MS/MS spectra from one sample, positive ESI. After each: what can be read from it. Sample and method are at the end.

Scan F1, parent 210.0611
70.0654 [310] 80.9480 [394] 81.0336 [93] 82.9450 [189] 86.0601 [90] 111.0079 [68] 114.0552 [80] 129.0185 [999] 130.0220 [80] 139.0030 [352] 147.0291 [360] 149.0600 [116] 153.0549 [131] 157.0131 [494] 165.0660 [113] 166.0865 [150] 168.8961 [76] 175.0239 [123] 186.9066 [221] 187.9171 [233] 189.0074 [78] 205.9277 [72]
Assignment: The ion is C6H12NO7+. Observed at 0.4 min.
Peak formulas, by exact mass: 81.0336 C5H5O+ | 111.0079 C5H3O3+ | 129.0185 C5H5O4+ | 147.0291 C5H7O5+ | 157.0131 C6H5O5+ | 175.0239 C6H7O6+

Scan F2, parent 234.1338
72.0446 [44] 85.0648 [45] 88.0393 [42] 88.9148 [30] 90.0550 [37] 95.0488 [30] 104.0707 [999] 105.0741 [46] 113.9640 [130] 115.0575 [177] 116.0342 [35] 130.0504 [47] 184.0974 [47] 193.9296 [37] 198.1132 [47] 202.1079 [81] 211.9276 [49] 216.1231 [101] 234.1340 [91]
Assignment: Likely formula C10H19NO5 ([M+H]+, ion C10H20NO5+). Class: Carboxylic acids and derivatives. Observed at 1.6 min.
Ranked candidates for C10H19NO5 [M+H]+: Methyl pantothenate, COC(=O)CCNC(=O)C(O)C(C)(C)CO (0.44) | something else (0.56)
Peak formulas, by exact mass: 72.0446 C3H6NO+ | 85.0648 C5H9O+ | 88.0393 C3H6NO2+ | 104.0707 C4H10NO2+ | 130.0504 C5H8NO3+ | 184.0974 C9H14NO3+ | 198.1132 C10H16NO3+ | 202.1079 C9H16NO4+ | 216.1231 C10H18NO4+ | 234.1340 precursor

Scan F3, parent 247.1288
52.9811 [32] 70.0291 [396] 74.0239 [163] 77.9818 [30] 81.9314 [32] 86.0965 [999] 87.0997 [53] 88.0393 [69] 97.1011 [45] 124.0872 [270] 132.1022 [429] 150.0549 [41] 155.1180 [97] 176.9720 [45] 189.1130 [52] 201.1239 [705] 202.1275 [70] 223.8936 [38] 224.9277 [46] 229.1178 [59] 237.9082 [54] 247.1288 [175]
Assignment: Likely formula C10H18N2O5 ([M+H]+, ion C10H19N2O5+). Observed at 0.9 min.
Ranked candidates for C10H18N2O5 [M+H]+: beta-Aspartylleucine, CC(C)CC(NC(=O)CC(N)C(=O)O)C(=O)O (0.43) | Asp-Ile, CCC(C)C(NC(=O)C(N)CC(=O)O)C(=O)O (0.03) | something else (0.54)
Peak formulas, by exact mass: 70.0291 C3H4NO+ | 74.0239 C2H4NO2+ | 86.0965 C5H12N+ | 88.0393 C3H6NO2+ | 97.1011 C7H13+ | 132.1022 C6H14NO2+ | 150.0549 C8H8NO2+ | 155.1180 C8H15N2O+ | 189.1130 C9H17O4+ | 201.1239 C9H17N2O3+ | 229.1178 C10H17N2O4+ | 247.1288 precursor

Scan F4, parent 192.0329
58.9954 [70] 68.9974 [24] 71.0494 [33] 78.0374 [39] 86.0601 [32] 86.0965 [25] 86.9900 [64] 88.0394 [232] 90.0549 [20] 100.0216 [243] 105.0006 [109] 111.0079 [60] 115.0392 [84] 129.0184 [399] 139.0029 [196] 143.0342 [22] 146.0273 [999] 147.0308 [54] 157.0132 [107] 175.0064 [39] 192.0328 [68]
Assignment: Likely formula C6H9NO4S ([M+H]+, ion C6H10NO4S+). Class: Carboxylic acids and derivatives. Observed at 0.4 min.
Ranked candidates for C6H9NO4S [M+H]+: 2-methyl-1,3-thiazolidine-2,4-dicarboxylic acid, CC1(C(=O)O)NC(C(=O)O)CS1 (0.45) | 2-(carboxymethyl)-1,3-thiazolidine-4-carboxylic acid, O=C(O)CC1NC(C(=O)O)CS1 (0.16) | thiomorpholine-3,5-dicarboxylic acid, O=C(O)C1CSCC(C(=O)O)N1 (0.07) | something else (0.32)
Peak formulas, by exact mass: 58.9954 C2H3S+ | 86.9900 C3H3OS+ | 88.0394 C3H6NO2+ | 100.0216 C4H6NS+ | 105.0006 C3H5O2S+ | 111.0079 C5H3O3+ | 115.0392 C5H7O3+ | 129.0184 C5H5O4+ | 146.0273 C5H8NO2S+ | 192.0328 precursor

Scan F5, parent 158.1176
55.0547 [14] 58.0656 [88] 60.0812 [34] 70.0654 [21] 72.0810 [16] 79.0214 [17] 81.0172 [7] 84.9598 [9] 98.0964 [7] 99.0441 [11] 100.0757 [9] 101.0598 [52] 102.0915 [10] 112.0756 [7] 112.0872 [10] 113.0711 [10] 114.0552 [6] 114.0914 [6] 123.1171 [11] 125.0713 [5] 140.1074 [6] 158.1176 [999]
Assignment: The ion is C8H16NO2+. Observed at 0.3 min.
Peak formulas, by exact mass: 55.0547 C4H7+ | 58.0656 C3H8N+ | 60.0812 C3H10N+ | 70.0654 C4H8N+ | 72.0810 C4H10N+ | 98.0964 C6H12N+ | 99.0441 C5H7O2+ | 100.0757 C5H10NO+ | 101.0598 C5H9O2+ | 102.0915 C5H12NO+ | 112.0756 C6H10NO+ | 114.0552 C5H8NO2+ | 114.0914 C6H12NO+ | 140.1074 C8H14NO+ | 158.1176 precursor

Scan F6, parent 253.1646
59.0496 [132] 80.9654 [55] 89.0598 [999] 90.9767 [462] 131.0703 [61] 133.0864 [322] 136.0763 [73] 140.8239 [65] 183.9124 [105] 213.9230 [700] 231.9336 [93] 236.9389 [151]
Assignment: Likely formula C11H24O6 ([M+H]+, ion C11H25O6+). Class: Organooxygen compounds. Observed at 1.9 min.
Ranked candidates for C11H24O6 [M+H]+: OCCCOCCOCCOCCOCCO (in silico) (0.10) | 2,5,8,11,14-Pentaoxahexadecan-16-ol, COCCOCCOCCOCCOCCO (0.05) | something else (0.85)
Peak formulas, by exact mass: 59.0496 C3H7O+ | 89.0598 C4H9O2+ | 131.0703 C6H11O3+ | 133.0864 C6H13O3+

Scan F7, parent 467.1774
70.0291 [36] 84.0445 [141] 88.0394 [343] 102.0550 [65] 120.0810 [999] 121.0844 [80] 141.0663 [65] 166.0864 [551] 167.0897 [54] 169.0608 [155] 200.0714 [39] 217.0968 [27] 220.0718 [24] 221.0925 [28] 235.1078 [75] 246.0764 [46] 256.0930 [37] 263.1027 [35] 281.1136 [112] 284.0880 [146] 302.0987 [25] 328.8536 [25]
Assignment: Likely formula C20H26N4O9 ([M+H]+, ion C20H27N4O9+). Class: Polypeptides. Observed at 1.4 min.
Ranked candidates for C20H26N4O9 [M+H]+: NC(CCC(=O)O)C(=O)NCC(=O)NC(CC(=O)O)C(=O)NC(Cc1ccccc1)C(=O)O (in silico) (0.20) | something else (0.80)
Peak formulas, by exact mass: 84.0445 C4H6NO+ | 88.0394 C3H6NO2+ | 102.0550 C4H8NO2+ | 120.0810 C8H10N+ | 141.0663 C6H9N2O2+ | 166.0864 C9H12NO2+ | 169.0608 C7H9N2O3+ | 235.1078 C12H15N2O3+ | 246.0764 C13H12NO4+ | 281.1136 C13H17N2O5+ | 284.0880 C11H14N3O6+

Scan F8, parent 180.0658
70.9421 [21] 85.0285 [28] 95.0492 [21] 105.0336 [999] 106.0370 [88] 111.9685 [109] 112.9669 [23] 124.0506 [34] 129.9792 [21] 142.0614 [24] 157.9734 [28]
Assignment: The ion is C9H10NO3+. Class: Benzene and substituted derivatives. Observed at 1.6 min.
Peak formulas, by exact mass: 105.0336 C7H5O+

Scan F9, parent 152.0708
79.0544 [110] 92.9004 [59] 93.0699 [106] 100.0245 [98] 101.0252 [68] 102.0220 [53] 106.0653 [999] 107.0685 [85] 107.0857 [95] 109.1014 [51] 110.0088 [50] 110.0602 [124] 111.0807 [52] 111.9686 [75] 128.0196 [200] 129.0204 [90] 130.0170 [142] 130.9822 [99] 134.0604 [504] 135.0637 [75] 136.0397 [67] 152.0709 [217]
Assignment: Likely formula C8H9NO2 ([M+H]+, ion C8H10NO2+). Observed at 0.7 min.
Ranked candidates for C8H9NO2 [M+H]+: 2-Amino-3-methylbenzoic acid, Cc1cccc(C(=O)O)c1N (0.07) | 2-Aminophenylacetic acid, Nc1ccccc1CC(=O)O (0.05) | Indoline-5,6-diol, Oc1cc2c(cc1O)NCC2 (0.03) | something else (0.85)
Peak formulas, by exact mass: 79.0544 C6H7+ | 93.0699 C7H9+ | 106.0653 C7H8N+ | 110.0602 C6H8NO+ | 134.0604 C8H8NO+ | 136.0397 C7H6NO2+ | 152.0709 precursor

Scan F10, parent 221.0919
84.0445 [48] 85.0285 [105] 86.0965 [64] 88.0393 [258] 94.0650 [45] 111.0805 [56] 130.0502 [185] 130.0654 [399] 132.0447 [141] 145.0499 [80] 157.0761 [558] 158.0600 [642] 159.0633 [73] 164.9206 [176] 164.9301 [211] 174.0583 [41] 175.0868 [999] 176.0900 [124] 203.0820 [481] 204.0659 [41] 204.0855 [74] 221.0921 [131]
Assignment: Likely formula C11H12N2O3 ([M+H]+, ion C11H13N2O3+). Observed at 0.4 min.
Ranked candidates for C11H12N2O3 [M+H]+: Oxindolylalanine, NC(CC1C(=O)Nc2ccccc21)C(=O)O (0.33) | O=C(O)C1CC2(O)c3ccccc3NC2N1 (0.12) | O=CC1CC2(O)c3ccccc3NC2(O)N1 (0.05) | something else (0.50)
Peak formulas, by exact mass: 84.0445 C4H6NO+ | 85.0285 C4H5O2+ | 88.0393 C3H6NO2+ | 94.0650 C6H8N+ | 111.0805 C7H11O+ | 130.0502 C5H8NO3+ | 130.0654 C9H8N+ | 132.0447 C8H6NO+ | 157.0761 C10H9N2+ | 158.0600 C10H8NO+ | 175.0868 C10H11N2O+ | 203.0820 C11H11N2O2+ | 204.0659 C11H10NO3+ | 221.0921 precursor

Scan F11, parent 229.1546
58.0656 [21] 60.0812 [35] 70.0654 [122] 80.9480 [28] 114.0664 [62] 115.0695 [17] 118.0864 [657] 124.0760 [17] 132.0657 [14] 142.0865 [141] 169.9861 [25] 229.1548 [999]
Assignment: The ion is C11H21N2O3+. Class: Carboxylic acids and derivatives. Observed at 0.3 min.
Ranked candidates: Tmap, CC(C(=O)N1CCCC1C(=O)[O-])[N+](C)(C)C as [M]+ (0.24) | C[N+](C)(C)CC(=O)N1CCCCC1C(=O)O as [M]+ (in silico) (0.04) | C[N+](C)(C)CCC(=O)N1CCCC1C(=O)O as [M]+ (in silico) (0.03) | something else (0.69)
Peak formulas, by exact mass: 60.0812 C3H10N+ | 70.0654 C4H8N+ | 118.0864 C5H12NO2+ | 142.0865 C7H12NO2+ | 229.1548 precursor

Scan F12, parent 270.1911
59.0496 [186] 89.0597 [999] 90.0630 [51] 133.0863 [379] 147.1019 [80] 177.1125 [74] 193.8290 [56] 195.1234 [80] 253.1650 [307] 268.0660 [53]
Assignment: Likely formula C11H24O6 ([M+NH4]+, ion C11H28NO6+). Class: Organooxygen compounds. Observed at 1.9 min.
Ranked candidates for C11H24O6 [M+NH4]+: CC(CO)OCCOCCOCCOCCO (in silico) (0.10) | CC(O)COCCOCCOCCOCCO (0.10) | 2,5,8,11,14-Pentaoxahexadecan-16-ol, COCCOCCOCCOCCOCCO (0.07) | something else (0.73)
Peak formulas, by exact mass: 59.0496 C3H7O+ | 89.0597 C4H9O2+ | 133.0863 C6H13O3+ | 147.1019 C7H15O3+ | 177.1125 C8H17O4+ | 195.1234 C8H19O5+ | 253.1650 C11H25O6+

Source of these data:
Species: Homo sapiens
MS platform: Q Exactive
Study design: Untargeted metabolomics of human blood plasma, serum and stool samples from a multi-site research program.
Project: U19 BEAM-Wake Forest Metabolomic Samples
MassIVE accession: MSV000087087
